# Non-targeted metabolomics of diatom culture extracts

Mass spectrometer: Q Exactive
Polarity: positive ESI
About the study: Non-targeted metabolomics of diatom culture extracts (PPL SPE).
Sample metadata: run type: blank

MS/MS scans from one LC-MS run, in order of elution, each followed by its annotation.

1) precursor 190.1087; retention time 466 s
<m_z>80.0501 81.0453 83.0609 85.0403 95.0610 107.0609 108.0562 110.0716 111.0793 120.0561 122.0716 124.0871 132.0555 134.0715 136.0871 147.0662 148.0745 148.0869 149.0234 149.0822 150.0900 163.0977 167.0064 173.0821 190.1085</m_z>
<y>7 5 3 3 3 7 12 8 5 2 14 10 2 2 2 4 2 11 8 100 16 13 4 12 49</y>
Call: Ion formula C9H12N5+; adduct and structure open.
Annotated peaks: m/z 80.0501 C5H6N+ loss of C4H6N4; m/z 81.0453 C4H5N2+ loss of C5H7N3; m/z 107.0609 C6H7N2+ loss of C3H5N3; m/z 108.0562 C5H6N3+ loss of C4H6N2; m/z 110.0716 C5H8N3+ loss of C4H4N2; m/z 122.0716 C6H8N3+ loss of C3H4N2; m/z 124.0871 C6H10N3+ loss of C3H2N2; m/z 148.0869 C8H10N3+ loss of CH2N2; m/z 149.0822 C7H9N4+ loss of C2H3N; m/z 150.0900 C7H10N4+•; m/z 163.0977 C8H11N4+ loss of HCN; m/z 173.0821 C9H9N4+ loss of NH3; m/z 190.1085 C9H12N5+ (precursor)

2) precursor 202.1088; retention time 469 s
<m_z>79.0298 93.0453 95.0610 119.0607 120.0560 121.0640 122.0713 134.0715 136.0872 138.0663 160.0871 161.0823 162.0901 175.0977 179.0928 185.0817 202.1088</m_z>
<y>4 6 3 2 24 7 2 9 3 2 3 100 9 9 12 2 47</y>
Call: Ion formula C10H12N5+; adduct and structure open.
Annotated peaks: m/z 79.0298 C4H3N2+ loss of C6H9N3; m/z 93.0453 C5H5N2+ loss of C5H7N3; m/z 120.0560 C6H6N3+ loss of C4H6N2; m/z 134.0715 C7H8N3+ loss of C3H4N2; m/z 161.0823 C8H9N4+ loss of C2H3N; m/z 175.0977 C9H11N4+ loss of HCN; m/z 202.1088 C10H12N5+ (precursor)

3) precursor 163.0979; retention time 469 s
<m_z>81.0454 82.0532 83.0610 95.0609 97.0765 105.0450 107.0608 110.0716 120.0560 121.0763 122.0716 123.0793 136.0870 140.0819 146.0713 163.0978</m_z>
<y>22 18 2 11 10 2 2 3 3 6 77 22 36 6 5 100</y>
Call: Ion formula C8H11N4+; adduct and structure open.
Annotated peaks: m/z 81.0454 C4H5N2+ loss of C4H6N2; m/z 95.0609 C5H7N2+ loss of C3H4N2; m/z 97.0765 C5H9N2+ loss of C3H2N2; m/z 120.0560 C6H6N3+ loss of C2H5N; m/z 121.0763 C7H9N2+ loss of CH2N2; m/z 122.0716 C6H8N3+ loss of C2H3N; m/z 123.0793 C6H9N3+•; m/z 136.0870 C7H10N3+ loss of HCN; m/z 146.0713 C8H8N3+ loss of NH3; m/z 163.0978 C8H11N4+ (precursor)

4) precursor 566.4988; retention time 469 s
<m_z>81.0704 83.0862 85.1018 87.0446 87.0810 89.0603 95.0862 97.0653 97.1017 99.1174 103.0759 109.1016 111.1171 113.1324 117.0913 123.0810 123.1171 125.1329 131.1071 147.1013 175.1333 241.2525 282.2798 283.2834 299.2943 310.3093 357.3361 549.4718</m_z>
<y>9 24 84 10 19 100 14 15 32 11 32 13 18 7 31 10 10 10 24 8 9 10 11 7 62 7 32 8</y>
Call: Ion C31H68NO7+, likely [M+NH4]+ of C31H64O7; structure open. Class: Organooxygen compounds.
Structure candidates for C31H64O7 [M+NH4]+, most likely first: 0.21 CCCCCCCCCCCCCCCOCC(C)OCC(C)OCC(C)OCC(C)OCCOCCO; 0.79 something else
Annotated peaks: m/z 81.0704 C6H9+; m/z 83.0862 C6H11+; m/z 85.1018 C6H13+; m/z 87.0446 C4H7O2+; m/z 87.0810 C5H11O+; m/z 95.0862 C7H11+; m/z 97.0653 C6H9O+; m/z 97.1017 C7H13+; m/z 99.1174 C7H15+; m/z 103.0759 C5H11O2+; m/z 109.1016 C8H13+; m/z 111.1171 C8H15+; m/z 113.1324 C8H17+; m/z 117.0913 C6H13O2+; m/z 123.0810 C8H11O+; m/z 123.1171 C9H15+; m/z 125.1329 C9H17+; m/z 131.1071 C7H15O2+; m/z 147.1013 C7H15O3+; m/z 175.1333 C9H19O3+; m/z 241.2525 C16H33O+; m/z 282.2798 C18H36NO+; m/z 299.2943 C19H39O2+; m/z 549.4718 C31H65O7+ loss of NH3

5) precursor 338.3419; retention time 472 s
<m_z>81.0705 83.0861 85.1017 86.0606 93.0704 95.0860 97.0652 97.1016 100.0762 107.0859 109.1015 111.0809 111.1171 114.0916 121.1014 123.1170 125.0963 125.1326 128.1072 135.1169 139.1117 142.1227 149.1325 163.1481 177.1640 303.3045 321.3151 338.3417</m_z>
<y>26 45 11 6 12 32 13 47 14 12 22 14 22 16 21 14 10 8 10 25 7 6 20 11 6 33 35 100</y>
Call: Ion formula C22H44NO+; adduct and structure open. Class: Fatty Acyls. Possibly formed in the source.
Annotated peaks: m/z 81.0705 C6H9+; m/z 83.0861 C6H11+; m/z 85.1017 C6H13+; m/z 86.0606 C4H8NO+; m/z 93.0704 C7H9+; m/z 95.0860 C7H11+; m/z 97.0652 C6H9O+; m/z 97.1016 C7H13+; m/z 100.0762 C5H10NO+; m/z 107.0859 C8H11+; m/z 109.1015 C8H13+; m/z 111.0809 C7H11O+; m/z 111.1171 C8H15+; m/z 114.0916 C6H12NO+; m/z 121.1014 C9H13+; m/z 123.1170 C9H15+; m/z 125.0963 C8H13O+; m/z 125.1326 C9H17+; m/z 128.1072 C7H14NO+; m/z 135.1169 C10H15+; m/z 139.1117 C9H15O+ loss of C13H29N; m/z 142.1227 C8H16NO+ loss of C14H28; m/z 149.1325 C11H17+ loss of C11H27NO; m/z 163.1481 C12H19+ loss of C10H25NO; m/z 177.1640 C13H21+ loss of C9H23NO; m/z 303.3045 C22H39+ loss of H2O + NH3; m/z 321.3151 C22H41O+ loss of NH3; m/z 338.3417 C22H44NO+ (precursor)

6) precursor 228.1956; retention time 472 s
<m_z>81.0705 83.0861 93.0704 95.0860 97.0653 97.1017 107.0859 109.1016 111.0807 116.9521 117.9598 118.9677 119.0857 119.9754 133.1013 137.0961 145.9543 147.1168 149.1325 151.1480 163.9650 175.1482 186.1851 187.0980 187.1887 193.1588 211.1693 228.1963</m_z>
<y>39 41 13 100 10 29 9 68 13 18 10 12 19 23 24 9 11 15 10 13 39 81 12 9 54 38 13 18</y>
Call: Ion formula C13H26NO2+; adduct and structure open. Class: Fatty Acyls.
Annotated peaks: m/z 81.0705 C6H9+ loss of C7H17NO2; m/z 83.0861 C6H11+ loss of C7H15NO2; m/z 93.0704 C7H9+ loss of C6H17NO2; m/z 95.0860 C7H11+ loss of C6H15NO2; m/z 97.0653 C6H9O+ loss of C7H17NO; m/z 97.1017 C7H13+ loss of C6H13NO2; m/z 107.0859 C8H11+ loss of C5H15NO2; m/z 109.1016 C8H13+ loss of C5H13NO2; m/z 111.0807 C7H11O+ loss of C6H15NO; m/z 119.0857 C9H11+ loss of C4H15NO2; m/z 133.1013 C10H13+ loss of C3H13NO2; m/z 147.1168 C11H15+ loss of C2H11NO2; m/z 149.1325 C11H17+ loss of C2H9NO2; m/z 151.1480 C11H19+ loss of C2H7NO2; m/z 175.1482 C13H19+ loss of 2 H2O + NH3; m/z 186.1851 C11H24NO+ loss of C2H2O; m/z 193.1588 C13H21O+ loss of H2O + NH3; m/z 211.1693 C13H23O2+ loss of NH3; m/z 228.1963 C13H26NO2+ (precursor)

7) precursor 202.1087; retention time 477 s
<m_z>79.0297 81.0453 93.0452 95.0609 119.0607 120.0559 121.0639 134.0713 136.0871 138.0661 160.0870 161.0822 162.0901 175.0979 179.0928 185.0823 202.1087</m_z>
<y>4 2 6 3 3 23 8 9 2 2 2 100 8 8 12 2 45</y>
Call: Ion formula C10H12N5+; adduct and structure open.
Annotated peaks: m/z 79.0297 C4H3N2+ loss of C6H9N3; m/z 93.0452 C5H5N2+ loss of C5H7N3; m/z 120.0559 C6H6N3+ loss of C4H6N2; m/z 134.0713 C7H8N3+ loss of C3H4N2; m/z 161.0822 C8H9N4+ loss of C2H3N; m/z 175.0979 C9H11N4+ loss of HCN; m/z 202.1087 C10H12N5+ (precursor)

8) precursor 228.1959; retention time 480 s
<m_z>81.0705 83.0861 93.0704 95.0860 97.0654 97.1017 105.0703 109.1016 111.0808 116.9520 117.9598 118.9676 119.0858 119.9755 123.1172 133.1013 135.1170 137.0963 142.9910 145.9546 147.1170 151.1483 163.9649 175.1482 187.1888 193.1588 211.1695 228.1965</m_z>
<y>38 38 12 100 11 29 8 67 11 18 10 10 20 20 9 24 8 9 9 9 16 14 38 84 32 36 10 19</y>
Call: Ion formula C13H26NO2+; adduct and structure open.
Annotated peaks: m/z 81.0705 C6H9+ loss of C7H17NO2; m/z 83.0861 C6H11+ loss of C7H15NO2; m/z 93.0704 C7H9+ loss of C6H17NO2; m/z 95.0860 C7H11+ loss of C6H15NO2; m/z 97.0654 C6H9O+ loss of C7H17NO; m/z 97.1017 C7H13+ loss of C6H13NO2; m/z 105.0703 C8H9+ loss of C5H17NO2; m/z 109.1016 C8H13+ loss of C5H13NO2; m/z 111.0808 C7H11O+ loss of C6H15NO; m/z 119.0858 C9H11+ loss of C4H15NO2; m/z 123.1172 C9H15+ loss of C4H11NO2; m/z 133.1013 C10H13+ loss of C3H13NO2; m/z 135.1170 C10H15+ loss of C3H11NO2; m/z 147.1170 C11H15+ loss of C2H11NO2; m/z 151.1483 C11H19+ loss of C2H7NO2; m/z 175.1482 C13H19+ loss of 2 H2O + NH3; m/z 193.1588 C13H21O+ loss of H2O + NH3; m/z 211.1695 C13H23O2+ loss of NH3; m/z 228.1965 C13H26NO2+ (precursor)

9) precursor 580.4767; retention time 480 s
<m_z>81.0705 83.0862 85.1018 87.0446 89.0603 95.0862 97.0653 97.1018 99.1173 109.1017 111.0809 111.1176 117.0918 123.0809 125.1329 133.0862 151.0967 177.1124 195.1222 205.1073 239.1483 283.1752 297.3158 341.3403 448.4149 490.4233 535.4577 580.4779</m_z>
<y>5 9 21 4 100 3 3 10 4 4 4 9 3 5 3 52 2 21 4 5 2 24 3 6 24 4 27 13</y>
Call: Ion formula C31H66NO8+; adduct and structure open.
Annotated peaks: m/z 81.0705 C6H9+; m/z 83.0862 C6H11+; m/z 85.1018 C6H13+; m/z 87.0446 C4H7O2+; m/z 97.1018 C7H13+; m/z 111.1176 C8H15+; m/z 123.0809 C8H11O+; m/z 205.1073 C9H17O5+; m/z 283.1752 C12H27O7+; m/z 448.4149 C29H54NO2+ loss of C2H12O6; m/z 535.4577 C30H63O7+ loss of CH3NO; m/z 580.4779 C31H66NO8+ (precursor)

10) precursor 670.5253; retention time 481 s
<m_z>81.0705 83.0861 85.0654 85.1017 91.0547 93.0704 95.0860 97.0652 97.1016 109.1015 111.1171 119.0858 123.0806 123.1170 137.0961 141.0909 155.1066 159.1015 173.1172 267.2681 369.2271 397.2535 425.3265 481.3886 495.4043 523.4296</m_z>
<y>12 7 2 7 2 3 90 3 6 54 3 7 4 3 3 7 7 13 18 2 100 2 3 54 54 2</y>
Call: Ion C38H72NO8+, likely [M+NH4]+ of C38H68O8; structure open.
Annotated peaks: m/z 81.0705 C6H9+; m/z 83.0861 C6H11+; m/z 85.1017 C6H13+; m/z 95.0860 C7H11+; m/z 97.1016 C7H13+; m/z 109.1015 C8H13+; m/z 119.0858 C9H11+; m/z 141.0909 C8H13O2+; m/z 155.1066 C9H15O2+; m/z 159.1015 C8H15O3+; m/z 173.1172 C9H17O3+; m/z 369.2271 C20H33O6+; m/z 481.3886 C29H53O5+ loss of C9H19NO3; m/z 495.4043 C30H55O5+ loss of C8H17NO3

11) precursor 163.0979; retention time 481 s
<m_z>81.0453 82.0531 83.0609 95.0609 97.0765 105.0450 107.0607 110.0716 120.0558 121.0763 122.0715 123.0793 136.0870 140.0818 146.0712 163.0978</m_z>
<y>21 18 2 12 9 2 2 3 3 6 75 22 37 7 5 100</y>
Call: Ion formula C8H11N4+; adduct and structure open.
Annotated peaks: m/z 81.0453 C4H5N2+ loss of C4H6N2; m/z 95.0609 C5H7N2+ loss of C3H4N2; m/z 97.0765 C5H9N2+ loss of C3H2N2; m/z 110.0716 C5H8N3+ loss of C3H3N; m/z 121.0763 C7H9N2+ loss of CH2N2; m/z 122.0715 C6H8N3+ loss of C2H3N; m/z 123.0793 C6H9N3+•; m/z 136.0870 C7H10N3+ loss of HCN; m/z 146.0712 C8H8N3+ loss of NH3; m/z 163.0978 C8H11N4+ (precursor)

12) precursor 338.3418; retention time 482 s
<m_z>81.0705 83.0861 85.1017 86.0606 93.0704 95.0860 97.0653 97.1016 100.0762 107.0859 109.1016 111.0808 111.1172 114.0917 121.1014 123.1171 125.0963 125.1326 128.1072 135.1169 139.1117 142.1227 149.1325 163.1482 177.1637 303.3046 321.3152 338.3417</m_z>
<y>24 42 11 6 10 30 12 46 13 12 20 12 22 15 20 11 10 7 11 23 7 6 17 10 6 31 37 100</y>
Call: Ion C22H44NO+, likely [M+H]+ of C22H43NO; structure open. Class: Fatty Acyls.
Annotated peaks: m/z 81.0705 C6H9+; m/z 83.0861 C6H11+; m/z 85.1017 C6H13+; m/z 86.0606 C4H8NO+; m/z 93.0704 C7H9+; m/z 95.0860 C7H11+; m/z 97.0653 C6H9O+; m/z 97.1016 C7H13+; m/z 100.0762 C5H10NO+; m/z 107.0859 C8H11+; m/z 109.1016 C8H13+; m/z 111.0808 C7H11O+; m/z 111.1172 C8H15+; m/z 114.0917 C6H12NO+; m/z 121.1014 C9H13+; m/z 123.1171 C9H15+; m/z 125.0963 C8H13O+; m/z 125.1326 C9H17+; m/z 128.1072 C7H14NO+; m/z 135.1169 C10H15+; m/z 139.1117 C9H15O+ loss of C13H29N; m/z 142.1227 C8H16NO+ loss of C14H28; m/z 149.1325 C11H17+ loss of C11H27NO; m/z 163.1482 C12H19+ loss of C10H25NO; m/z 177.1637 C13H21+ loss of C9H23NO; m/z 303.3046 C22H39+ loss of H2O + NH3; m/z 321.3152 C22H41O+ loss of NH3; m/z 338.3417 C22H44NO+ (precursor)
